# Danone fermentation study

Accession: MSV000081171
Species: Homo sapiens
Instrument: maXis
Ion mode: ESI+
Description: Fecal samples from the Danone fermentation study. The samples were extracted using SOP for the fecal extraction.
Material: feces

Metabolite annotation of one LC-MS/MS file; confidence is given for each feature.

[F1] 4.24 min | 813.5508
197.1321 (6, C15H17+), 209.1319 (4), 213.1599 (5), 243.1350 (9), 245.1577 (8), 307.2414 (6, C23H31+), 335.2383 (9, C24H31O+), 353.2464 (38, C24H33O2+), 354.2486 (12), 371.2596 (19, C24H35O3+), 372.2555 (5), 389.2699 (40, C24H37O4+), 390.2703 (12), 405.2685 (5), 407.2089 (4), 407.2774 (100, C24H39O5+), 408.2827 (23), 409.2820 (7)
Which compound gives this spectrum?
The ion is C48H77O10+. Likely class: Steroids and steroid derivatives.

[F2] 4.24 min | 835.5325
93.0693 (3), 353.2496 (4), 391.1567 (3), 407.2760 (4), 408.2791 (4), 427.2222 (6, C27H32NaO3+), 427.2528 (10, C19H39O10+), 429.1807 (5), 429.2593 (100), 430.2630 (30), 431.2723 (5), 629.3926 (4), 629.9120 (4), 642.4070 (3), 749.4023 (3), 803.1104 (3), 833.5222 (5), 835.5290 (18)
Identity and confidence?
The ion is C48H76NaO10+. Likely class: Steroids and steroid derivatives.

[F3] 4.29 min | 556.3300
149.0616 (6), 159.1202 (7, C9H19S+), 171.1179 (7), 261.1087 (8), 267.2103 (15, C20H27+), 347.0732 (6), 349.2838 (6), 377.2805 (14), 378.2891 (14, C27H38O+•), 502.2948 (100, C26H46O7S+•), 503.3039 (35, C26H47O7S+ (loss of C3H3N)), 520.3076 (32, C29H46NO5S+ (loss of 2 H2O)), 521.3061 (10), 538.3207 (39, C29H48NO6S+ (loss of H2O)), 539.3143 (8), 540.3140 (8), 553.3341 (7), 556.3246 (11, precursor)
Annotation?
The ion is C29H50NO7S+.

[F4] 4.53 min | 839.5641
355.2628 (16, C24H35O2+), 356.2668 (12, C22H37NaO2+•), 357.2692 (3), 373.2726 (7), 374.2786 (5), 426.3266 (3), 427.3239 (3), 431.2770 (100), 432.2815 (26), 433.2842 (2), 447.2420 (3), 449.2875 (4), 465.2520 (6), 632.4136 (7), 632.9161 (6), 633.4165 (4), 818.5928 (3), 839.5649 (24, precursor)
Which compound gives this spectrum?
The ion is C48H80NaO10+. Likely class: Steroids and steroid derivatives.

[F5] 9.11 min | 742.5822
117.0887 (3), 250.2529 (12, C17H32N+), 251.2576 (4), 262.2538 (100, C18H32N+), 263.2565 (22), 280.2646 (13, C18H34NO+), 281.2702 (4), 300.2898 (6, C18H38NO2+), 532.5057 (5, C35H66NO2+), 544.5095 (18, C36H66NO2+), 545.5111 (9, C33H69O5+), 546.5210 (6, C36H68NO2+), 562.5211 (44, C36H68NO3+), 563.5238 (12), 564.5290 (3), 724.5723 (46, C42H78NO8+ (loss of H2O)), 725.5776 (27, C42H79NO8+•), 726.5745 (7)
Best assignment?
The ion is C42H80NO9+. Likely class: Sphingolipids.

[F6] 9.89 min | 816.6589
262.2581 (9), 280.2619 (12, C18H34NO+), 298.2782 (13), 316.2832 (8, C18H38NO3+), 337.1049 (14), 356.3558 (12), 553.8594 (8), 636.5891 (41, C40H78NO4+), 637.5877 (22, C44H77O2+), 637.6304 (9, C45H81O+), 638.6051 (8, C40H80NO4+), 654.6022 (100, C40H80NO5+), 655.6125 (42), 791.5403 (9), 813.5458 (15), 813.5974 (13), 814.5382 (71), 815.0431 (63)
Best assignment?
Likely formula C46H89NO10 ([M+H]+, ion C46H90NO10+). Likely class: Sphingolipids.

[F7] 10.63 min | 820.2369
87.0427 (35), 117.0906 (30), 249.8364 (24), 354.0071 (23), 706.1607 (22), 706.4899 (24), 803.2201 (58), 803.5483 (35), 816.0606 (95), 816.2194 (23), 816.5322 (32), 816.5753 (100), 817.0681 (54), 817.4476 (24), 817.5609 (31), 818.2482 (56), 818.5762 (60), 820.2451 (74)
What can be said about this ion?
No confident match or formula.

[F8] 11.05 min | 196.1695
85.0647 (6, C5H9O+), 95.0847 (5, C7H11+), 98.9820 (2), 99.0803 (7, C6H11O+ (loss of C6H11N)), 103.0745 (2), 109.1007 (3, C8H13+ (loss of C4H9NO)), 113.0998 (2), 113.9385 (2), 128.9884 (2), 135.1142 (2), 136.0580 (3), 137.1355 (2), 154.1615 (6), 155.1424 (22, C10H19O+ (loss of C2H3N)), 172.9129 (3), 190.9271 (3), 192.0969 (4), 196.1693 (100, precursor)
What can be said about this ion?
The ion is C12H22NO+.
